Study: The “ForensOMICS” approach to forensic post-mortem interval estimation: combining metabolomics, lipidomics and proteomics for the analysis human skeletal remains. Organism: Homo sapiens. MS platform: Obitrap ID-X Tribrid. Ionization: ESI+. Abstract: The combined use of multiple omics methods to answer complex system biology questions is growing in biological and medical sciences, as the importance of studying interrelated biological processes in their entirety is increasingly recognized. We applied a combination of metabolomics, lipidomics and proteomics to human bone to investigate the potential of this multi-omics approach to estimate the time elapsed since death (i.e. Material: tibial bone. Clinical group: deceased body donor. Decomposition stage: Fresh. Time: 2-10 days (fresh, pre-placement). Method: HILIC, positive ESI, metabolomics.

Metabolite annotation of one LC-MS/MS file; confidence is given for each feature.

{"spectrum_id": 6050, "precursor_mz": 254.1105, "z": "1+", "rt_sec": 600, "energy": 35, "ions": [[62.0525, 0.079], [87.0438, 0.106, "C4H7O2+ (C5H10N3NaO2 lost)"], [167.0783, 1.000, "C6H12N2NaO2+ (C3H5NO2 lost)"], [177.0761, 0.098], [224.0996, 0.304, "C8H15N3NaO3+ (CH2O lost)"], [254.1102, 0.976, "C9H17N3NaO4+ precursor"]]}
-> Composition C9H17N3NaO4+; not identified further.

{"spectrum_id": 6172, "precursor_mz": 170.1646, "z": "1+", "rt_sec": 612, "energy": 35, "ions": [[69.1032, 0.038], [72.0804, 0.818, "C4H10N+ (C5H10N2 lost)"], [80.0062, 0.042], [86.9549, 0.044], [90.0321, 0.043], [99.0912, 1.000, "C5H11N2+ (C4H9N lost)"], [105.9742, 0.038], [107.9497, 0.038], [108.0580, 0.047], [110.8801, 0.039], [121.9316, 0.042], [170.1645, 0.290, "C9H20N3+ precursor"]]}
-> Composition C9H20N3+; not identified further.

{"spectrum_id": 6176, "precursor_mz": 189.1339, "z": "1+", "rt_sec": 612, "energy": 35, "ions": [[60.0553, 0.272], [70.0647, 1.000, "C4H8N+ (C3H9N3O2 lost)"], [98.0595, 0.018], [112.0863, 0.026, "C5H10N3+ (C2H7NO2 lost)"], [130.0857, 0.262, "C6H12NO2+ (CH5N3 lost)"], [172.1073, 0.079, "C7H14N3O2+ (NH3 lost)"], [177.0991, 0.011], [189.1339, 0.126, "C7H17N4O2+ precursor"]]}
-> C7H16N4O2, [M+H]+: Arginine methyl ester or an isomer (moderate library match). C(=O)(OC)C(N)CCCNC(=N)N

{"spectrum_id": 6186, "precursor_mz": 173.0915, "z": "1+", "rt_sec": 613, "energy": 35, "ions": [[70.0647, 0.881, "C4H8N+ (C3H5NO3 lost)"], [116.0700, 1.000, "C5H10NO2+ (C2H3NO lost)"], [126.0543, 0.036], [127.0860, 0.041, "C6H11N2O+ (CH2O2 lost)"], [173.0915, 0.098, "C7H13N2O3+ precursor"]]}
-> Glycyl-L-proline, NCC(=O)N1CCCC1C(=O)O or a close isomer (C7H12N2O3, [M+H]+).
Structure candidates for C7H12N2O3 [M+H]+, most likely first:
95% Glycyl-L-proline, NCC(=O)N1CCCC1C(=O)O
5% not listed

{"spectrum_id": 6210, "precursor_mz": 244.0840, "z": "1+", "rt_sec": 616, "energy": 35, "ions": [[70.0648, 0.228, "C4H8N+ (C3H10O6S lost)"], [116.0698, 0.188, "C5H10NO2+ (C2H8O4S lost)"], [123.0104, 0.354, "C3H7O3S+ (C4H11NO3 lost)"], [125.1340, 0.098], [136.0989, 0.099], [140.0368, 0.281, "C3H10NO3S+ (C4H8O3 lost)"], [152.0369, 1.000, "C4H10NO3S+ (C3H8O3 lost)"], [213.2579, 0.106], [226.0731, 0.144, "C7H16NO5S+ (H2O lost)"], [233.9246, 0.110], [234.1329, 0.120], [244.0837, 0.466, "C7H18NO6S+ precursor"]]}
-> C7H18NO6S+; most likely C7H17NO6S as [M+H]+. No structure assigned. Class: Organic sulfonic acids and derivatives.
Structure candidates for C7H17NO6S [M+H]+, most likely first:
32% N-[tris(hydroxymethyl)methyl]-3-aminopropanesulfonic acid, O=S(=O)(O)CCCNC(CO)(CO)CO
7% O=S(=O)(O)CCCNCC(O)C(O)CO (in silico)
61% not listed

{"spectrum_id": 6264, "precursor_mz": 241.2016, "z": "1+", "rt_sec": 621, "energy": 35, "ions": [[59.0851, 0.105, "C4H11+ (C8H14N4O lost)"], [72.0804, 0.217, "C4H10N+ (C8H15N3O lost)"], [85.0756, 0.612, "C4H9N2+ (C8H16N2O lost)"], [86.0596, 1.000, "C4H8NO+ (C8H17N3 lost)"], [90.9516, 0.134], [112.1117, 0.255, "C7H14N+ (C5H11N3O lost)"], [114.0908, 0.116, "C6H12NO+ (C6H13N3 lost)"], [129.1381, 0.174, "C7H17N2+ (C5H8N2O lost)"], [151.8248, 0.102], [157.1329, 0.712, "C8H17N2O+ (C4H8N2 lost)"], [241.2016, 0.969, "C12H25N4O+ precursor"]]}
-> C12H25N4O+; most likely C12H24N4O as [M+H]+. No structure assigned.

{"spectrum_id": 6344, "precursor_mz": 246.1551, "z": "1+", "rt_sec": 629, "energy": 35, "ions": [[60.0553, 0.140], [70.0647, 1.000, "C4H8N+ (C5H12N4O3 lost)"], [85.0726, 0.079], [86.8655, 0.090], [86.9387, 0.108], [170.0808, 0.091], [186.1232, 0.147, "C8H16N3O2+ (CH4N2O lost)"], [187.1074, 0.136, "C8H15N2O3+ (CH5N3 lost)"], [229.1285, 0.241, "C9H17N4O3+ (NH3 lost)"], [246.1552, 0.519, "C9H20N5O3+ precursor"]]}
-> C9H20N5O3+; most likely C9H19N5O3 as [M+H]+. No structure assigned.
Structure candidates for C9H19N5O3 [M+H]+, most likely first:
10% Arginylalanine, CC(NC(=O)C(N)CCCNC(=N)N)C(=O)O
90% not listed

{"spectrum_id": 6694, "precursor_mz": 174.1595, "z": "1+", "rt_sec": 664, "energy": 35, "ions": [[58.0648, 0.119, "C3H8N+ (C5H12N2O lost)"], [72.0803, 1.000, "C4H10N+ (C4H10N2O lost)"], [85.0756, 0.139, "C4H9N2+ (C4H11NO lost)"], [86.0596, 0.298, "C4H8NO+ (C4H12N2 lost)"], [115.0499, 0.058], [153.9936, 0.052], [157.1327, 0.175, "C8H17N2O+ (NH3 lost)"], [174.1598, 0.062, "C8H20N3O+ precursor"]]}
-> C8H20N3O+; most likely C8H19N3O as [M+H]+. No structure assigned.
Structure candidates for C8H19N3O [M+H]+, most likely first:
9% N-[3-(4-aminobutylamino)propyl]formamide, NCCCCNCCCNC=O (in silico)
6% NCCCCN(C=O)CCCN (in silico)
3% NCCCNCCCCNC=O (in silico)
82% not listed

{"spectrum_id": 6996, "precursor_mz": 464.3722, "z": "1+", "rt_sec": 696, "energy": 35, "ions": [[89.0593, 1.000], [133.0856, 0.506], [207.1578, 0.447, "C10H23O4+"], [238.0592, 0.472], [339.8361, 0.475]]}
-> Composition C28H50NO4+; not identified further.

{"spectrum_id": 7394, "precursor_mz": 213.2067, "z": "1+", "rt_sec": 737, "energy": 35, "ions": [[54.9373, 0.151], [58.0648, 0.198, "C3H8N+ (C8H17N3 lost)"], [71.9656, 0.158], [84.0804, 0.454, "C5H10N+ (C6H15N3 lost)"], [85.0756, 0.380, "C4H9N2+ (C7H16N2 lost)"], [112.1115, 1.000, "C7H14N+ (C4H11N3 lost)"], [129.1381, 0.379, "C7H17N2+ (C4H8N2 lost)"], [153.0972, 0.136], [179.0159, 0.169], [198.8573, 0.155], [213.2064, 0.166, "C11H25N4+ precursor"]]}
-> Composition C11H25N4+; not identified further.

{"spectrum_id": 8693, "precursor_mz": 149.0704, "z": "1+", "rt_sec": 871, "energy": 35, "ions": [[53.0383, 0.356, "C4H5+ (C4H4N2O lost)"], [61.9798, 0.195], [65.0382, 0.568, "C5H5+ (C3H4N2O lost)"], [80.0492, 0.380, "C5H6N+ (C3H3NO lost)"], [97.0147, 0.191], [105.0329, 0.292, "C7H5O+ (CH4N2 lost)"], [108.0439, 1.000, "C6H6NO+ (C2H3N lost)"], [121.0278, 0.352], [124.0900, 0.179], [126.0544, 0.507], [149.0706, 0.322, "C8H9N2O+ precursor"]]}
-> Composition C8H9N2O+; not identified further.
